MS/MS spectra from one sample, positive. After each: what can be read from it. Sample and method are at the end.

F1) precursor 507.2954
125.096 15 C8H13O+
137.096 19 C9H13O+
137.132 4
153.091 76 C9H13O2+
165.091 6 C10H13O2+
165.127 14 C11H17O+
167.107 82 C10H15O2+
181.086 5 C10H13O3+
193.086 6 C11H13O3+
193.122 6 C12H17O2+
221.154 6 C14H21O2+
223.133 45 C13H19O3+
237.112 30 C13H17O4+
239.164 17 C14H23O3+
251.128 71 C14H19O4+
255.123 39 C13H19O5+
263.164 17 C16H23O3+
307.154 5 C17H23O5+
323.185 4 C18H27O5+ (C10H16O3 lost)
325.165 6 C17H25O6+ (C11H18O2 lost)
341.196 5 C18H29O6+ (C10H14O2 lost)
375.217 16 C22H31O5+ (C6H12O3 lost)
393.227 4 C22H33O6+ (C6H10O2 lost)
403.212 15 C23H31O6+ (C5H12O2 lost)
421.222 9 C23H33O7+ (C5H10O lost)
471.274 14 C28H39O6+ (2 H2O lost)
489.285 100 C28H41O7+ (H2O lost)
507.295 88 precursor
ID: The ion is C28H43O8+. (p = 1.00). Retention 9.8 min.

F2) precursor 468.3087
79.054 17 C6H7+
81.070 25 C6H9+
85.065 19 C5H9O+
86.096 20 C5H12N+
93.070 20 C7H9+
95.049 23 C6H7O+
95.086 30 C7H11+
99.044 18 C5H7O2+
101.060 79 C5H9O2+
104.107 94 C5H14NO+
105.070 19 C8H9+
107.086 33 C8H11+
109.065 26 C7H9O+
109.101 29 C8H13+
111.081 17 C7H11O+
119.085 25 C9H11+
121.101 24 C9H13+
123.080 18 C8H11O+
125.096 17 C8H13O+
131.085 22 C10H11+
133.101 34 C10H13+
137.096 18 C9H13O+
147.080 17 C10H11O+
149.096 20 C10H13O+
155.106 28 C9H15O2+
184.073 100 C5H15NO4P+
260.201 17
339.243 31
ID: Fragments are those of a lysophosphatidylcholine. Mass fits LPC 14:0, C22H46NO7P, as [M+H]+. Retention 9.7 min.

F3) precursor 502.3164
80.050 25 C5H6N+
81.070 3 C6H9+
82.065 54 C5H8N+
95.049 3 C6H7O+
95.085 3 C7H11+
97.065 26 C6H9O+
107.086 4 C8H11+
109.065 3 C7H9O+
109.101 3 C8H13+
119.085 4 C9H11+
121.101 3 C9H13+
124.076 8 C7H10NO+
133.101 3 C10H13+
135.080 3 C9H11O+
145.101 3 C11H13+
149.096 5 C10H13O+
163.111 3 C11H15O+
167.107 4 C10H15O2+
176.107 4 C11H14NO+
194.117 12 C11H16NO2+
209.117 3 C12H17O3+
347.221 3 C21H31O4+ (C8H13NO2 lost)
422.268 8 C27H36NO3+ (C2H8O3 lost)
440.279 32 C27H38NO4+ (C2H6O2 lost)
458.290 9 C27H40NO5+ (C2H4O lost)
484.305 13 C29H42NO5+ (H2O lost)
485.252 3
502.316 100 precursor
ID: The ion is C29H44NO6+. (p = 0.98). Retention 9.8 min.

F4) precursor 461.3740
79.054 4 C6H7+
81.070 19 C6H9+
93.070 8 C7H9+
95.086 19 C7H11+
98.060 3
107.086 11 C8H11+
109.101 15 C8H13+
121.101 10 C9H13+
123.117 8 C9H15+
130.050 4 C5H8NO3+
135.117 10 C10H15+
140.071 5 C7H10NO2+
149.133 10 C11H17+
157.097 20 C7H13N2O2+
172.097 62 C8H14NO3+
189.123 100 C8H17N2O3+
201.123 4 C9H17N2O3+
225.160 7 C12H21N2O2+
257.186 54 C13H25N2O3+
429.347 5 C27H45N2O2+ (CH4O lost)
461.374 99 precursor
ID: C28H49N2O3+; most likely C28H48N2O3 as [M+H]+. No structure assigned. (p = 0.99). Retention 9.7 min.

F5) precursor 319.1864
81.070 14 C6H9+
83.049 32 C5H7O+
83.086 13 C6H11+
84.044 73 C4H6NO+
85.065 8 C5H9O+
86.060 24 C4H8NO+
93.070 6 C7H9+
95.085 8 C7H11+
97.101 6 C7H13+
107.085 29 C8H11+
109.101 10 C8H13+
112.088 9
115.039 13 C5H7O3+
119.085 6 C9H11+
121.101 7 C9H13+ (C5H14N2O6 lost)
122.109 33
123.117 100 C9H15+ (C5H12N2O6 lost)
124.076 5 C7H10NO+ (C7H17NO5 lost)
125.096 57 C8H13O+ (C6H14N2O5 lost)
133.101 5 C10H13+ (C4H14N2O6 lost)
139.112 10 C9H15O+ (C5H12N2O5 lost)
140.119 14
161.096 5 C11H13O+ (C3H14N2O5 lost)
170.117 31 C9H16NO2+ (C5H11NO4 lost)
217.122 8
287.164 6
301.180 6
319.190 18 precursor
ID: Level 4: C14H26N2O6 | [M+H]+. Retention 9.8 min.

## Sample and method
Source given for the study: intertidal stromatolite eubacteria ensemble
Instrument: Q Exactive
Sample: extract: methanol (100%); site: S9; setting: marine water; material: pool water (dissolved organic matter); method: C18 reverse phase, positive ESI, Q Exactive
Data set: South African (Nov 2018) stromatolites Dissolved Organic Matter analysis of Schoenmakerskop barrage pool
